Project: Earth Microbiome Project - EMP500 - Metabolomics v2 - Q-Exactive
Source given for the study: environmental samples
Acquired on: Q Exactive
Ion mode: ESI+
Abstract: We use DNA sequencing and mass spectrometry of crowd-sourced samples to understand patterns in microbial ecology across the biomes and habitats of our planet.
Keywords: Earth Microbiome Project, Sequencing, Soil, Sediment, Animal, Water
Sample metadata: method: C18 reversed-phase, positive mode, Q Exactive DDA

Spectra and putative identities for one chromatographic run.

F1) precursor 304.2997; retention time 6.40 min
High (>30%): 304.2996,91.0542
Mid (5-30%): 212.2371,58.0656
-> Benzododecinium, CCCCCCCCCCCC[N+](C)(C)Cc1ccccc1 or a close isomer (C21H38N, [M]+). Likely class: Benzene and substituted derivatives.
Peaks: 304.2996 precursor; 212.2371 C14H30N+ (loss of C7H8); 91.0542 C7H7+; 58.0656 C3H8N+
Ranked candidates for C21H38N [M]+: Benzododecinium, CCCCCCCCCCCC[N+](C)(C)Cc1ccccc1 97%; not listed 3%

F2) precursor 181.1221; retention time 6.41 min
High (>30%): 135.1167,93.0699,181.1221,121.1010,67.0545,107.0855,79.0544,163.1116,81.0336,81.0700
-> Ion formula C11H17O2+; adduct and structure open.
Peaks: 181.1221 precursor; 163.1116 C11H15O+ (loss of H2O); 135.1167 C10H15+ (loss of CH2O2); 107.0855 C8H11+ (loss of C3H6O2); 93.0699 C7H9+ (loss of C4H8O2); 81.0700 C6H9+; 81.0336 C5H5O+; 79.0544 C6H7+; 67.0545 C5H7+

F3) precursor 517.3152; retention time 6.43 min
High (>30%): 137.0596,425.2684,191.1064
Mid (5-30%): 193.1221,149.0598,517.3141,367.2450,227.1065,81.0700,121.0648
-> Ion formula C30H45O7+; adduct and structure open.
Peaks: 517.3141 precursor; 425.2684 C27H37O4+ (loss of C3H8O3); 227.1065 C15H15O2+; 193.1221 C12H17O2+; 191.1064 C12H15O2+; 149.0598 C9H9O2+; 137.0596 C8H9O2+; 121.0648 C8H9O+; 81.0700 C6H9+

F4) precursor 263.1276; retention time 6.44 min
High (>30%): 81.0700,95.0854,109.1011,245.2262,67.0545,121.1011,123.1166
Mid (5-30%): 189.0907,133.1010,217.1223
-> Ion formula C15H19O4+; adduct and structure open.
Peaks: 217.1223 C14H17O2+ (loss of CH2O2); 189.0907 C12H13O2+ (loss of C3H6O2); 123.1166 C9H15+; 109.1011 C8H13+; 95.0854 C7H11+; 81.0700 C6H9+; 67.0545 C5H7+

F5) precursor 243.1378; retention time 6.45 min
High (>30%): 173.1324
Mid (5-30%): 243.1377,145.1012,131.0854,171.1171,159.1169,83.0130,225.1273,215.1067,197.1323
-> Ion formula C16H19O2+; adduct and structure open.
Peaks: 243.1377 precursor; 225.1273 C16H17O+ (loss of H2O); 215.1067 C14H15O2+ (loss of C2H4); 197.1323 C15H17+ (loss of CH2O2); 173.1324 C13H17+ (loss of C3H2O2); 171.1171 C13H15+ (loss of C3H4O2); 159.1169 C12H15+ (loss of C4H4O2); 145.1012 C11H13+ (loss of C5H6O2); 131.0854 C10H11+; 83.0130 C4H3O2+

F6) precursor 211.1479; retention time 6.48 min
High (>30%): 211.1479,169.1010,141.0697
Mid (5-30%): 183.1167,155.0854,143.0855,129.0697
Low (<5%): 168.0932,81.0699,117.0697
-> Ion formula C16H19+; adduct and structure open.
Peaks: 211.1479 precursor; 183.1167 C14H15+ (loss of C2H4); 169.1010 C13H13+ (loss of C3H6); 155.0854 C12H11+ (loss of C4H8); 143.0855 C11H11+ (loss of C5H8); 141.0697 C11H9+ (loss of C5H10); 129.0697 C10H9+ (loss of C6H10); 117.0697 C9H9+ (loss of C7H10); 81.0699 C6H9+

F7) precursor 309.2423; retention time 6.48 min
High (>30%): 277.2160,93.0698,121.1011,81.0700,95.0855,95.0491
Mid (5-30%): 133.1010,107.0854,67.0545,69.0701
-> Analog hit: FA 18:3;O | [M+H]+ | delta +14.0157 | +CH2. Ion C19H33O3+, neutral C19H32O3. Likely change: one more CH2 (methylated form or homolog). The formula is firmer than the structure.
Peaks: 277.2160 C18H29O2+ (loss of CH4O); 107.0854 C8H11+; 95.0855 C7H11+; 95.0491 C6H7O+; 93.0698 C7H9+; 81.0700 C6H9+; 69.0701 C5H9+; 67.0545 C5H7+

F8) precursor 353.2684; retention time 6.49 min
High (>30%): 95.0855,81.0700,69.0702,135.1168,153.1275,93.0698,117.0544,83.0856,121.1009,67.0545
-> [M+H]+ of C21H36O4. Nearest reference: MG 18:3; the fit is partial. (monoacylglycerol).
Peaks: 135.1168 C10H15+; 95.0855 C7H11+; 93.0698 C7H9+; 83.0856 C6H11+; 81.0700 C6H9+; 69.0702 C5H9+; 67.0545 C5H7+

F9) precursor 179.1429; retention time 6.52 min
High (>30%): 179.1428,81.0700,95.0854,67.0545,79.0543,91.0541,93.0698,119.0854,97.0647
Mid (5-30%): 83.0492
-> Ion formula C12H19O+; adduct and structure open.
Peaks: 179.1428 precursor; 119.0854 C9H11+ (loss of C3H8O); 97.0647 C6H9O+ (loss of C6H10); 95.0854 C7H11+ (loss of C5H8O); 93.0698 C7H9+ (loss of C5H10O); 91.0541 C7H7+ (loss of C5H12O); 83.0492 C5H7O+ (loss of C7H12); 81.0700 C6H9+ (loss of C6H10O); 79.0543 C6H7+; 67.0545 C5H7+

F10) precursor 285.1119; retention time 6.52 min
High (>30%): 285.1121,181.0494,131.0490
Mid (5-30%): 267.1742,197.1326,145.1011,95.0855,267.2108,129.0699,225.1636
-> Likely formula C17H16O4 ([M+H]+, ion C17H17O4+).
Peaks: 285.1121 precursor; 197.1326 C15H17+ (loss of C2O4); 181.0494 C9H9O4+; 145.1011 C11H13+; 131.0490 C9H7O+; 129.0699 C10H9+; 95.0855 C7H11+

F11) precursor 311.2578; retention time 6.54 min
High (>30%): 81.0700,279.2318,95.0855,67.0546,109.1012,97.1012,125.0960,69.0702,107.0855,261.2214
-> Ion formula C19H35O3+; adduct and structure open. Likely class: Fatty Acyls.
Peaks: 279.2318 C18H31O2+ (loss of CH4O); 261.2214 C18H29O+ (loss of CH6O2); 125.0960 C8H13O+; 109.1012 C8H13+; 107.0855 C8H11+; 97.1012 C7H13+; 95.0855 C7H11+; 81.0700 C6H9+; 69.0702 C5H9+; 67.0546 C5H7+

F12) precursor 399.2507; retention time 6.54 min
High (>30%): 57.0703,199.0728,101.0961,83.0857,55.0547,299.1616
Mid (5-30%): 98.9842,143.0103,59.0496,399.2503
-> C18H39O7P, seen as [M+H]+; assigned to Tri(butoxyethyl)phosphate, CCCCOCCOP(=O)(OCCOCCCC)OCCOCCCC. Likely class: Organic phosphoric acids and derivatives.
Peaks: 399.2503 precursor; 299.1616 C12H28O6P+ (*OP(=O)(OCCOCCCC)OCCOCCCC); 199.0728 C6H16O5P+; 143.0103 C2H8O5P+; 101.0961 C6H13O+ (*CCOCCCC); 98.9842 H4O4P+; 83.0857 C6H11+; 59.0496 C3H7O+; 57.0703 C4H9+ (*CCCC); 55.0547 C4H7+
Ranked candidates for C18H39O7P [M+H]+: Tri(butoxyethyl)phosphate, CCCCOCCOP(=O)(OCCOCCCC)OCCOCCCC 97%; not listed 3%

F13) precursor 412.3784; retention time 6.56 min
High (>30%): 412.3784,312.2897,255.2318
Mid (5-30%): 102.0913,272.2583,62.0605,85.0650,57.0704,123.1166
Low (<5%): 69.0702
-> Likely formula C25H49NO3 ([M+H]+, ion C25H50NO3+). Likely class: Fatty Acyls.
Peaks: 412.3784 precursor; 312.2897 C19H38NO2+; 272.2583 C16H34NO2+; 255.2318 C16H31O2+; 123.1166 C9H15+; 102.0913 C5H12NO+; 85.0650 C5H9O+; 69.0702 C5H9+; 62.0605 C2H8NO+; 57.0704 C4H9+
Ranked candidates for C25H49NO3 [M+H]+: CCCCCCCCCCCCCC(=O)OCCN1C(C)(C)CC(O)CC1(C)C (in silico) 18%; not listed 82%

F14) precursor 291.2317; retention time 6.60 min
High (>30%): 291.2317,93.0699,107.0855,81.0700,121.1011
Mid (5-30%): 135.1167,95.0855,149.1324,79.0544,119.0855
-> Ion formula C19H31O2+; adduct and structure open. Likely class: Fatty Acyls.
Peaks: 291.2317 precursor; 149.1324 C11H17+; 135.1167 C10H15+; 119.0855 C9H11+; 107.0855 C8H11+; 95.0855 C7H11+; 93.0699 C7H9+; 81.0700 C6H9+; 79.0544 C6H7+

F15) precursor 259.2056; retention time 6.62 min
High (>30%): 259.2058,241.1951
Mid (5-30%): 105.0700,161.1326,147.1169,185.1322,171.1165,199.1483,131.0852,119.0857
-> Ion formula C18H27O+; adduct and structure open. Likely class: Fatty Acyls.
Peaks: 259.2058 precursor; 241.1951 C18H25+ (loss of H2O); 199.1483 C15H19+ (loss of C3H8O); 185.1322 C14H17+ (loss of C4H10O); 171.1165 C13H15+ (loss of C5H12O); 161.1326 C12H17+ (loss of C6H10O); 147.1169 C11H15+; 131.0852 C10H11+; 119.0857 C9H11+; 105.0700 C8H9+

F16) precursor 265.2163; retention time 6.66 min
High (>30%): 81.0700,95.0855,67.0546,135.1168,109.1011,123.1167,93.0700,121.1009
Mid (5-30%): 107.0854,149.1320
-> Ion formula C17H29O2+; adduct and structure open.
Peaks: 149.1320 C11H17+; 135.1168 C10H15+; 123.1167 C9H15+; 109.1011 C8H13+; 107.0854 C8H11+; 95.0855 C7H11+; 93.0700 C7H9+; 81.0700 C6H9+; 67.0546 C5H7+

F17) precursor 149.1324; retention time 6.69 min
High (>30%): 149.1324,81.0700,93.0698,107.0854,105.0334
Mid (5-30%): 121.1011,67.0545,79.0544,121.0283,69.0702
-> Ion formula C11H17+; adduct and structure open.
Peaks: 149.1324 precursor; 107.0854 C8H11+ (loss of C3H6); 93.0698 C7H9+ (loss of C4H8); 81.0700 C6H9+ (loss of C5H8); 79.0544 C6H7+ (loss of C5H10); 69.0702 C5H9+ (loss of C6H8); 67.0545 C5H7+ (loss of C6H10)

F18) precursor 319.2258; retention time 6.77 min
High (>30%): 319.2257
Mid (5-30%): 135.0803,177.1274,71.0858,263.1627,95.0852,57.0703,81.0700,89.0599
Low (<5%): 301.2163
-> Likely formula C20H30O3 ([M+H]+, ion C20H31O3+).
Peaks: 319.2257 precursor; 301.2163 C20H29O2+ (loss of H2O); 177.1274 C12H17O+; 135.0803 C9H11O+; 95.0852 C7H11+; 81.0700 C6H9+; 71.0858 C5H11+; 57.0703 C4H9+

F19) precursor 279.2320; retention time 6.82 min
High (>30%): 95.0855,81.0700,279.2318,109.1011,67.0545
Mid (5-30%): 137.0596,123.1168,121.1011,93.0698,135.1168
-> Ion formula C18H31O2+; adduct and structure open. Likely class: Fatty Acyls.
Peaks: 279.2318 precursor; 137.0596 C8H9O2+; 135.1168 C10H15+; 123.1168 C9H15+; 109.1011 C8H13+; 95.0855 C7H11+; 93.0698 C7H9+; 81.0700 C6H9+; 67.0545 C5H7+

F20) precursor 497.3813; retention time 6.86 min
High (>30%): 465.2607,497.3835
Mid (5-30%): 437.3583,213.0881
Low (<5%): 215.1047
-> No annotation.

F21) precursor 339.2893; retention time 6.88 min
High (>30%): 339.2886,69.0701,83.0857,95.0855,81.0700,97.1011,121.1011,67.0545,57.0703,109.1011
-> Likely formula C21H40O4 ([M+H-H2O]+, ion C21H39O3+). Likely class: Glycerolipids.
Peaks: 339.2886 precursor; 109.1011 C8H13+; 97.1011 C7H13+; 95.0855 C7H11+; 83.0857 C6H11+; 81.0700 C6H9+; 69.0701 C5H9+; 67.0545 C5H7+; 57.0703 C4H9+

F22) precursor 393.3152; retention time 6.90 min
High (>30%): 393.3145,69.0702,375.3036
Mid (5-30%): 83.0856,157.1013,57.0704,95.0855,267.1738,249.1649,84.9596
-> Ion formula C28H41O+; adduct and structure open.
Peaks: 393.3145 precursor; 375.3036 C28H39+ (loss of H2O); 267.1738 C19H23O+; 157.1013 C12H13+; 95.0855 C7H11+; 83.0856 C6H11+; 69.0702 C5H9+; 57.0704 C4H9+

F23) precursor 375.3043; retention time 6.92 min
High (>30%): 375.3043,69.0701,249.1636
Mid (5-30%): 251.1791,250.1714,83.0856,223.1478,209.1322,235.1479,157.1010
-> Ion formula C28H39+; adduct and structure open.
Peaks: 375.3043 precursor; 251.1791 C19H23+; 250.1714 C19H22+•; 249.1636 C19H21+; 235.1479 C18H19+; 223.1478 C17H19+; 209.1322 C16H17+; 157.1010 C12H13+; 83.0856 C6H11+; 69.0701 C5H9+

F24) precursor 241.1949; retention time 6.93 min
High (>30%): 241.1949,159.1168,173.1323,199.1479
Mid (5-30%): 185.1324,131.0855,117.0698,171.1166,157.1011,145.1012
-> Ion formula C18H25+; adduct and structure open.
Peaks: 241.1949 precursor; 199.1479 C15H19+ (loss of C3H6); 185.1324 C14H17+ (loss of C4H8); 173.1323 C13H17+ (loss of C5H8); 171.1166 C13H15+ (loss of C5H10); 159.1168 C12H15+ (loss of C6H10); 157.1011 C12H13+ (loss of C6H12); 145.1012 C11H13+ (loss of C7H12); 131.0855 C10H11+; 117.0698 C9H9+

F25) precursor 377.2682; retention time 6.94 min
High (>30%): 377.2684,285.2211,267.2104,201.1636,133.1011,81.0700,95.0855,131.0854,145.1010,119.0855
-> Ion formula C23H37O4+; adduct and structure open.
Peaks: 377.2684 precursor; 285.2211 C20H29O+ (loss of C3H8O3); 267.2104 C20H27+; 201.1636 C15H21+; 145.1010 C11H13+; 131.0854 C10H11+; 119.0855 C9H11+; 95.0855 C7H11+; 81.0700 C6H9+

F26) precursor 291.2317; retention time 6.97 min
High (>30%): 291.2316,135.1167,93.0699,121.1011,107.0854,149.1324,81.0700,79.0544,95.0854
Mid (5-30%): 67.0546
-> Ion formula C19H31O2+; adduct and structure open. Likely class: Fatty Acyls.
Peaks: 291.2316 precursor; 149.1324 C11H17+; 135.1167 C10H15+; 107.0854 C8H11+; 95.0854 C7H11+; 93.0699 C7H9+; 81.0700 C6H9+; 79.0544 C6H7+; 67.0546 C5H7+

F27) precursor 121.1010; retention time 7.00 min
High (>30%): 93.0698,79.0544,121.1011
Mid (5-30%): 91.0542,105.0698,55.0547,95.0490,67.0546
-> Ion formula C9H13+; adduct and structure open. Possibly formed in the source.
Peaks: 105.0698 C8H9+ (loss of CH4); 93.0698 C7H9+ (loss of C2H4); 91.0542 C7H7+ (loss of C2H6); 79.0544 C6H7+ (loss of C3H6); 67.0546 C5H7+ (loss of C4H6); 55.0547 C4H7+ (loss of C5H6)

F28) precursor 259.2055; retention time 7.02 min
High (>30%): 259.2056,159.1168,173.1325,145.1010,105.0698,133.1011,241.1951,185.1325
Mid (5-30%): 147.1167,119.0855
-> Ion formula C18H27O+; adduct and structure open. Likely class: Fatty Acyls.
Peaks: 259.2056 precursor; 241.1951 C18H25+ (loss of H2O); 185.1325 C14H17+ (loss of C4H10O); 173.1325 C13H17+ (loss of C5H10O); 159.1168 C12H15+; 147.1167 C11H15+; 145.1010 C11H13+; 119.0855 C9H11+; 105.0698 C8H9+

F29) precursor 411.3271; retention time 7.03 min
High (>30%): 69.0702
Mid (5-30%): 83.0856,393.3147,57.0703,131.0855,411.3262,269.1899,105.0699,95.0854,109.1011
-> Ion formula C28H43O2+; adduct and structure open. Likely class: Steroids and steroid derivatives.
Peaks: 411.3262 precursor; 393.3147 C28H41O+ (loss of H2O); 269.1899 C19H25O+; 131.0855 C10H11+; 109.1011 C8H13+; 105.0699 C8H9+; 95.0854 C7H11+; 83.0856 C6H11+; 69.0702 C5H9+; 57.0703 C4H9+

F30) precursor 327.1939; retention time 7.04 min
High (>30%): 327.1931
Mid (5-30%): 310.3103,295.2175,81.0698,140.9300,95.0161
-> Not annotated.

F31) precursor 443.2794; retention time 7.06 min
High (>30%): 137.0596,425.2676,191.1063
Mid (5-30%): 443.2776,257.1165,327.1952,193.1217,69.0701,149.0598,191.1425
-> Ion formula C27H39O5+; adduct and structure open.
Peaks: 443.2776 precursor; 425.2676 C27H37O4+ (loss of H2O); 327.1952 C21H27O3+; 257.1165 C16H17O3+; 193.1217 C12H17O2+; 191.1425 C13H19O+; 191.1063 C12H15O2+; 149.0598 C9H9O2+; 137.0596 C8H9O2+; 69.0701 C5H9+

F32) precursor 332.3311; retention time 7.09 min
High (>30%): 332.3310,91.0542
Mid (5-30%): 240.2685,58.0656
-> Benzyl-dimethyl-tetradecylammonium, CCCCCCCCCCCCCC[N+](C)(C)Cc1ccccc1 or a close isomer (C23H42N, [M]+). Likely class: Benzene and substituted derivatives.
Peaks: 332.3310 precursor; 240.2685 C16H34N+ (loss of C7H8); 91.0542 C7H7+; 58.0656 C3H8N+
Ranked candidates for C23H42N [M]+: Benzyl-dimethyl-tetradecylammonium, CCCCCCCCCCCCCC[N+](C)(C)Cc1ccccc1 97%; not listed 3%

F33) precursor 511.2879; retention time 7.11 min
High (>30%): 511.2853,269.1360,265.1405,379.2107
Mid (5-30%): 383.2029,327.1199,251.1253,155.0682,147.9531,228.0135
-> Not annotated.

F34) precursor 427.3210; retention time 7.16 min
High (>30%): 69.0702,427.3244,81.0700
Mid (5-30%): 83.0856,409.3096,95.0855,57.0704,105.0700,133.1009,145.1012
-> Level 3: related to the [M+H]+ ion of Ergosterol peroxide, CC(C)C(C)C=CC(C)C1CCC2C1(C)CCC1C23C=CC2(CC(O)CCC12C)OO3, with -H2 (-2.0157 Da). So [M+H]+ of C28H42O3. The link is tentative.
Peaks: 427.3244 precursor; 409.3096 C28H41O2+ (loss of H2O); 145.1012 C11H13+; 105.0700 C8H9+; 95.0855 C7H11+; 83.0856 C6H11+; 81.0700 C6H9+; 69.0702 C5H9+; 57.0704 C4H9+

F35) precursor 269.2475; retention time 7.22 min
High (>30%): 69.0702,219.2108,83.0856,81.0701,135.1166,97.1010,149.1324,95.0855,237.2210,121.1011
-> Ion formula C17H33O2+; adduct and structure open. Likely class: Fatty Acyls.
Peaks: 237.2210 C16H29O+ (loss of CH4O); 219.2108 C16H27+ (loss of CH6O2); 135.1166 C10H15+; 97.1010 C7H13+; 95.0855 C7H11+; 83.0856 C6H11+; 81.0701 C6H9+; 69.0702 C5H9+
Ranked candidates for C17H34O3 [M+H-H2O]+: methyl 7-hydroxyhexadecanoate, CCCCCCCCCC(O)CCCCCC(=O)OC 7%; methyl 10-hydroxyhexadecanoate, CCCCCCC(O)CCCCCCCCC(=O)OC 7%; methyl 8-hydroxyhexadecanoate, CCCCCCCCC(O)CCCCCCC(=O)OC 6%; methyl 6-hydroxyhexadecanoate, CCCCCCCCCCC(O)CCCCC(=O)OC 5%; methyl 9-hydroxyhexadecanoate, CCCCCCCC(O)CCCCCCCC(=O)OC 3%; not listed 72%

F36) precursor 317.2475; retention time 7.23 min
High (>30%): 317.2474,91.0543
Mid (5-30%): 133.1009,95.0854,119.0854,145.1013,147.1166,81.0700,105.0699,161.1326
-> Ion formula C21H33O2+; adduct and structure open.
Peaks: 317.2474 precursor; 161.1326 C12H17+; 147.1166 C11H15+; 145.1013 C11H13+; 119.0854 C9H11+; 105.0699 C8H9+; 95.0854 C7H11+; 91.0543 C7H7+; 81.0700 C6H9+

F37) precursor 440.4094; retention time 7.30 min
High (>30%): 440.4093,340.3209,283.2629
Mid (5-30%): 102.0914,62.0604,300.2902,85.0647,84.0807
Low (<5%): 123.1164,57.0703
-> Likely formula C27H53NO3 ([M+H]+, ion C27H54NO3+). Likely class: Fatty Acyls.
Peaks: 440.4093 precursor; 340.3209 C21H42NO2+; 300.2902 C18H38NO2+; 283.2629 C18H35O2+; 123.1164 C9H15+; 102.0914 C5H12NO+; 85.0647 C5H9O+; 84.0807 C5H10N+; 62.0604 C2H8NO+; 57.0703 C4H9+
Ranked candidates for C27H53NO3 [M+H]+: CCCCCCCCCCCCCCCC(=O)OCCN1C(C)(C)CC(O)CC1(C)C (in silico) 20%; not listed 80%

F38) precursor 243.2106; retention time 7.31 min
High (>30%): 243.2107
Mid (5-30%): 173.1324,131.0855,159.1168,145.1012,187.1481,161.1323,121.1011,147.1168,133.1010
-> Ion formula C18H27+; adduct and structure open.
Peaks: 243.2107 precursor; 187.1481 C14H19+ (loss of C4H8); 173.1324 C13H17+ (loss of C5H10); 161.1323 C12H17+ (loss of C6H10); 159.1168 C12H15+ (loss of C6H12); 147.1168 C11H15+ (loss of C7H12); 145.1012 C11H13+ (loss of C7H14); 131.0855 C10H11+
Ranked candidates for C18H28O [M+H-H2O]+: CCC=CCC=CCC=CC=CC(O)CC=CCC (in silico) 4%; CCC=CCC=CC=CC(O)CC=CCC=CCC (in silico) 3%; CCC=CCC=CCC=CCC=CC=CC(O)CC (in silico) 3%; not listed 90%
